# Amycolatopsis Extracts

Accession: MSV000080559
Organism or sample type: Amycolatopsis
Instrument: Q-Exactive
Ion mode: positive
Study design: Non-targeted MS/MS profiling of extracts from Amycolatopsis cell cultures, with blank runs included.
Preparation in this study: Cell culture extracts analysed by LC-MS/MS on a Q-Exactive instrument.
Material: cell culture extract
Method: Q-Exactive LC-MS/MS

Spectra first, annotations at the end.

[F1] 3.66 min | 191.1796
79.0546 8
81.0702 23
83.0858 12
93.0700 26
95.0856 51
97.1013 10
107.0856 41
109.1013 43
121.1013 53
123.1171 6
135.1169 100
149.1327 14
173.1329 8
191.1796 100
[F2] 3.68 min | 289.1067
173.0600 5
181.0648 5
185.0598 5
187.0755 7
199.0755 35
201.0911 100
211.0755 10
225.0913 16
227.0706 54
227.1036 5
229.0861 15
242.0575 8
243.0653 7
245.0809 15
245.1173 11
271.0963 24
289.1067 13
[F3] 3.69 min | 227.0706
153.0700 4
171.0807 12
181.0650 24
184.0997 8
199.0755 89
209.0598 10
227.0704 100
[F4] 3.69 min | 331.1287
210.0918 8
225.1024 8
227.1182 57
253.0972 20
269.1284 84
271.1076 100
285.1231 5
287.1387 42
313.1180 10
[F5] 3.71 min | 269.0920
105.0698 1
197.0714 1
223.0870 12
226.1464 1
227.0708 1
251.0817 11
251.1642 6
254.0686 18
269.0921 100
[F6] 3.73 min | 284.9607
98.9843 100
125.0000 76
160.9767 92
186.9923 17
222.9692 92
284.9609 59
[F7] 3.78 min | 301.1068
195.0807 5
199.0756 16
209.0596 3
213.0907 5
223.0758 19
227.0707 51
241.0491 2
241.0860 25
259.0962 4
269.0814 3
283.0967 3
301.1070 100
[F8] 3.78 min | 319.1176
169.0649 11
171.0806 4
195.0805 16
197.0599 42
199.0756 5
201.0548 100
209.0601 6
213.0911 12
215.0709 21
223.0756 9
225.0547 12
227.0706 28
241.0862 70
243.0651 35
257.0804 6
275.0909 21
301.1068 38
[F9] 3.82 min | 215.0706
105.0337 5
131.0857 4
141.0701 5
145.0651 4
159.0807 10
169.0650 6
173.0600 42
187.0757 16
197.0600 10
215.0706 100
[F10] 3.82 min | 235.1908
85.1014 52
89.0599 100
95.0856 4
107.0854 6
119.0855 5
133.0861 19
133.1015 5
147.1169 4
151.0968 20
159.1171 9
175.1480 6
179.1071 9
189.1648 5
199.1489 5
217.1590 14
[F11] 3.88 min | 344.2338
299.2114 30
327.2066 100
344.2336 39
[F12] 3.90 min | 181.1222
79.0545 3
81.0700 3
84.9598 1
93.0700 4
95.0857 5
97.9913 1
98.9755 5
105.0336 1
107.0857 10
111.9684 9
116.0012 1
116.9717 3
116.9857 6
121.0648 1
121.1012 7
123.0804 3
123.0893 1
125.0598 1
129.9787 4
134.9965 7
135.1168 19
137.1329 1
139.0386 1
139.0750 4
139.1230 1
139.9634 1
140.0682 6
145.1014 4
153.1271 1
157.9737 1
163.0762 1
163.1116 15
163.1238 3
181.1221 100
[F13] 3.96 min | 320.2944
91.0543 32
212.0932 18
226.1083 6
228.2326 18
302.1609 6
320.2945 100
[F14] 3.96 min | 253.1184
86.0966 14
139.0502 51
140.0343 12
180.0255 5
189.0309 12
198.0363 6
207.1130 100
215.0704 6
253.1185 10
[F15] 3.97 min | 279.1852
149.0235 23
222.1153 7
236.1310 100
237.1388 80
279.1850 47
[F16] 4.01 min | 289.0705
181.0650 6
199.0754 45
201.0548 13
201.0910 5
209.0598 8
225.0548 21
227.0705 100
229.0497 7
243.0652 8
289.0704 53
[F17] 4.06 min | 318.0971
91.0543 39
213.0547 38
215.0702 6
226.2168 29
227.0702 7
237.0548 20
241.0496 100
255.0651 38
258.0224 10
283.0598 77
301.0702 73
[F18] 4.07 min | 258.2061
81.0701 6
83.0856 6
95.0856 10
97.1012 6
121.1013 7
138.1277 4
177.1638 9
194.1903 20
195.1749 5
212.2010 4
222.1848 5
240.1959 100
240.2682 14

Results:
F1 (191.1796): Ion formula C14H23+; adduct and structure open.
Peak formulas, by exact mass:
m/z 191.1796 precursor
m/z 149.1327 C11H17+
m/z 135.1169 C10H15+
m/z 123.1171 C9H15+
m/z 121.1013 C9H13+
m/z 109.1013 C8H13+
m/z 107.0856 C8H11+
m/z 97.1013 C7H13+
m/z 95.0856 C7H11+
m/z 93.0700 C7H9+
m/z 83.0858 C6H11+
m/z 81.0702 C6H9+
m/z 79.0546 C6H7+
F2 (289.1067): Ion formula C16H17O5+; adduct and structure open.
Peak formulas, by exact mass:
m/z 289.1067 precursor
m/z 271.0963 C16H15O4+
m/z 245.1173 C15H17O3+
m/z 245.0809 C14H13O4+
m/z 243.0653 C14H11O4+
m/z 229.0861 C14H13O3+
m/z 227.0706 C14H11O3+
m/z 225.0913 C15H13O2+
m/z 211.0755 C14H11O2+
m/z 201.0911 C13H13O2+
m/z 199.0755 C13H11O2+
m/z 187.0755 C12H11O2+
m/z 185.0598 C12H9O2+
m/z 181.0648 C13H9O+
m/z 173.0600 C11H9O2+
Ranked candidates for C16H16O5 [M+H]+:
5-Deoxodihydrokalafungin, CC1OC(CC(=O)O)CC2=C1C(=O)c1c(O)cccc1C2 (18%)
none of these (82%)
F3 (227.0706): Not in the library, but it fragments like 1-Hydroxyanthraquinone (O=C1c2ccccc2C(=O)c2c(O)cccc21) offset by +2.0157 = +H2. That gives C14H10O3 ([M+H]+). Most simply two more hydrogens (a reduced form), position undetermined. The formula is firmer than the structure. Co-elutes with F2, which gives this ion as a fragment: possibly formed in the source.
Peak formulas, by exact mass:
m/z 227.0704 precursor
m/z 209.0598 C14H9O2+
m/z 199.0755 C13H11O2+
m/z 181.0650 C13H9O+
m/z 171.0807 C12H11O+
m/z 153.0700 C12H9+
F4 (331.1287): Ion formula C17H19N2O5+; adduct and structure open.
Peak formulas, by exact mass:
m/z 313.1180 C17H17N2O4+
m/z 287.1387 C16H19N2O3+
m/z 285.1231 C16H17N2O3+
m/z 271.1076 C15H15N2O3+
m/z 269.1284 C16H17N2O2+
m/z 253.0972 C15H13N2O2+
m/z 227.1182 C14H15N2O+
m/z 225.1024 C14H13N2O+
m/z 210.0918 C14H12NO+
F5 (269.0920): Likely formula C15H12N2O3 ([M+H]+, ion C15H13N2O3+).
Peak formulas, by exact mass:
m/z 269.0921 precursor
m/z 254.0686 C14H10N2O3+•
m/z 251.0817 C15H11N2O2+
m/z 227.0708 C14H11O3+
m/z 223.0870 C14H11N2O+
m/z 197.0714 C12H9N2O+
m/z 105.0698 C8H9+
Ranked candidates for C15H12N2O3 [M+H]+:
Disperse Red 11, COc1cc(N)c2c(c1N)C(=O)c1ccccc1C2=O (32%)
9-methoxy-6-methylphenazine-1-carboxylic acid, COc1ccc(C)c2nc3cccc(C(=O)O)c3nc12 (12%)
3-(7-methoxy-9H-pyrido[3,4-b]indol-1-yl)prop-2-enoic acid, COc1ccc2c(c1)[nH]c1c(C=CC(=O)O)nccc12 (9%)
Saphenic acid, CC(O)c1cccc2nc3c(C(=O)O)cccc3nc12 (7%)
1-amino-4-hydroxy-2-(methylamino)anthracene-9,10-dione, CNc1cc(O)c2c(c1N)C(=O)c1ccccc1C2=O (5%)
none of these (35%)
F6 (284.9607): Putatively Tris(2-chloroethyl) phosphate (C6H12Cl3O4P, [M+H]+): O=P(OCCCl)(OCCCl)OCCCl. Belongs to Organic phosphoric acids and derivatives.
F7 (301.1068): Ion formula C17H17O5+; adduct and structure open.
Peak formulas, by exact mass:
m/z 301.1070 precursor
m/z 283.0967 C17H15O4+
m/z 269.0814 C16H13O4+
m/z 259.0962 C15H15O4+
m/z 241.0860 C15H13O3+
m/z 241.0491 C14H9O4+
m/z 227.0707 C14H11O3+
m/z 223.0758 C15H11O2+
m/z 213.0907 C14H13O2+
m/z 209.0596 C14H9O2+
m/z 199.0756 C13H11O2+
m/z 195.0807 C14H11O+
F8 (319.1176): Likely formula C17H18O6 ([M+H]+, ion C17H19O6+).
Peak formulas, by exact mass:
m/z 301.1068 C17H17O5+
m/z 275.0909 C15H15O5+
m/z 257.0804 C15H13O4+
m/z 243.0651 C14H11O4+
m/z 241.0862 C15H13O3+
m/z 227.0706 C14H11O3+
m/z 225.0547 C14H9O3+
m/z 223.0756 C15H11O2+
m/z 215.0709 C13H11O3+
m/z 213.0911 C14H13O2+
m/z 209.0601 C14H9O2+
m/z 201.0548 C12H9O3+
m/z 199.0756 C13H11O2+
m/z 197.0599 C13H9O2+
m/z 195.0805 C14H11O+
m/z 171.0806 C12H11O+
m/z 169.0649 C12H9O+
F9 (215.0706): Level 3: related to the [M+H-2H2O]+ ion of 8-hydroxy-3-(4-oxopentyl)-3,4-dihydroisochromen-1-one, CC(=O)CCCC1Cc2cccc(O)c2C(=O)O1, with +O -CH2 (+1.9793 Da). That gives C13H11O3+. The scaffold is a hypothesis. Possibly an in-source product of F8.
Peak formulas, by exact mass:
m/z 215.0706 precursor
m/z 197.0600 C13H9O2+
m/z 187.0757 C12H11O2+
m/z 173.0600 C11H9O2+
m/z 169.0650 C12H9O+
m/z 159.0807 C11H11O+
m/z 145.0651 C10H9O+
m/z 141.0701 C11H9+
F10 (235.1908): Likely formula C12H26O4 ([M+H]+, ion C12H27O4+). Class: Organooxygen compounds.
Peak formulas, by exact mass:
m/z 151.0968 C6H15O4+
m/z 147.1169 C11H15+
m/z 133.1015 C10H13+
m/z 133.0861 C6H13O3+
m/z 119.0855 C9H11+
m/z 107.0854 C8H11+
m/z 95.0856 C7H11+
m/z 89.0599 C4H9O2+
m/z 85.1014 C6H13+
Ranked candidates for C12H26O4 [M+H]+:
2-[2-(2-hexoxyethoxy)ethoxy]ethanol, CCCCCCOCCOCCOCCO (24%)
none of these (76%)
F11 (344.2338): Likely formula C20H29N3O2 ([M+H]+, ion C20H30N3O2+).
Peak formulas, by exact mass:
m/z 344.2336 precursor
m/z 327.2066 C20H27N2O2+
m/z 299.2114 C19H27N2O+
F12 (181.1222): Ion formula C11H17O2+; adduct and structure open.
Peak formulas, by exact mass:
m/z 181.1221 precursor
m/z 163.1116 C11H15O+
m/z 153.1271 C10H17O+
m/z 145.1014 C11H13+
m/z 139.0750 C8H11O2+
m/z 137.1329 C10H17+
m/z 135.1168 C10H15+
m/z 125.0598 C7H9O2+
m/z 123.0804 C8H11O+
m/z 121.1012 C9H13+
m/z 121.0648 C8H9O+
m/z 107.0857 C8H11+
m/z 95.0857 C7H11+
m/z 93.0700 C7H9+
m/z 81.0700 C6H9+
m/z 79.0545 C6H7+
Ranked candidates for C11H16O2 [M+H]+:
Dihydroactinidiolide, CC1(C)CCCC2(C)OC(=O)C=C12 (33%)
none of these (67%)
F13 (320.2944): Ion formula C21H38NO+; adduct and structure open. Class: Benzene and substituted derivatives.
Peak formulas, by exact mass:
m/z 320.2945 precursor
m/z 228.2326 C14H30NO+
m/z 91.0543 C7H7+
Ranked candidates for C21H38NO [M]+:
benzyl-(2-hydroxydodecyl)-dimethylazanium, CCCCCCCCCCC(O)C[N+](C)(C)Cc1ccccc1 (18%)
benzyl-(12-hydroxydodecyl)-dimethylazanium, C[N+](C)(CCCCCCCCCCCCO)Cc1ccccc1 (12%)
benzyl-(11-hydroxydodecyl)-dimethylazanium, CC(O)CCCCCCCCCC[N+](C)(C)Cc1ccccc1 (5%)
none of these (65%)
F14 (253.1184): Likely formula C12H16N2O4 ([M+H]+, ion C12H17N2O4+). Class: Carboxylic acids and derivatives.
Peak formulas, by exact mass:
m/z 253.1185 precursor
m/z 207.1130 C11H15N2O2+
m/z 140.0343 C6H6NO3+
m/z 139.0502 C6H7N2O2+
m/z 86.0966 C5H12N+
Ranked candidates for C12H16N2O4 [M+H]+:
CCC(C)C(NC(=O)c1ncccc1O)C(=O)O (44%)
CCC(C)C(NC(=O)c1ccc[nH]c1=O)C(=O)O (4%)
none of these (52%)
F15 (279.1852): Ion formula C19H23N2+; adduct and structure open.
Peak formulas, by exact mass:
m/z 279.1850 precursor
m/z 237.1388 C16H17N2+
m/z 236.1310 C16H16N2+•
F16 (289.0705): Likely formula C15H12O6 ([M+H]+, ion C15H13O6+).
Peak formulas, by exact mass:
m/z 289.0704 precursor
m/z 243.0652 C14H11O4+
m/z 229.0497 C13H9O4+
m/z 227.0705 C14H11O3+
m/z 225.0548 C14H9O3+
m/z 209.0598 C14H9O2+
m/z 201.0910 C13H13O2+
m/z 201.0548 C12H9O3+
m/z 199.0754 C13H11O2+
m/z 181.0650 C13H9O+
F17 (318.0971): Likely formula C16H12O6 ([M+NH4]+, ion C16H16NO6+).
Peak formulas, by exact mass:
m/z 301.0702 C16H13O6+
m/z 283.0598 C16H11O5+
m/z 255.0651 C15H11O4+
m/z 241.0496 C14H9O4+
m/z 237.0548 C15H9O3+
m/z 227.0702 C14H11O3+
m/z 215.0702 C13H11O3+
m/z 213.0547 C13H9O3+
m/z 91.0543 C7H7+
Ranked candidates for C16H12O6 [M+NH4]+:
CC1OC2CC(=O)OC2C2=C1C(=O)c1cccc(O)c1C2=O (25%)
Kalafungin, CC1OC2CC(=O)OC2C2=C1C(=O)c1c(O)cccc1C2=O (24%)
CC1(O)OC2CC(=O)OC2C2=C1C(=O)c1ccccc1C2=O (11%)
CC1OC2CC(=O)OC2C2=C1C(=O)c1cc(O)ccc1C2=O (8%)
CC1OC2CC(=O)OC2C2=C1C(=O)c1ccc(O)cc1C2=O (7%)
none of these (25%)
F18 (258.2061): Likely formula C14H27NO3 ([M+H]+, ion C14H28NO3+). Class: Fatty Acyls.
Peak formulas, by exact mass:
m/z 240.1959 C14H26NO2+
m/z 222.1848 C14H24NO+
m/z 212.2010 C13H26NO+
m/z 195.1749 C13H23O+
m/z 194.1903 C13H24N+
m/z 177.1638 C13H21+
m/z 138.1277 C9H16N+
m/z 121.1013 C9H13+
m/z 97.1012 C7H13+
m/z 95.0856 C7H11+
m/z 83.0856 C6H11+
m/z 81.0701 C6H9+
Ranked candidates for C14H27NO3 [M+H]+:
14-amino-14-oxotetradecanoic acid, NC(=O)CCCCCCCCCCCCC(=O)O (in silico) (16%)
none of these (84%)
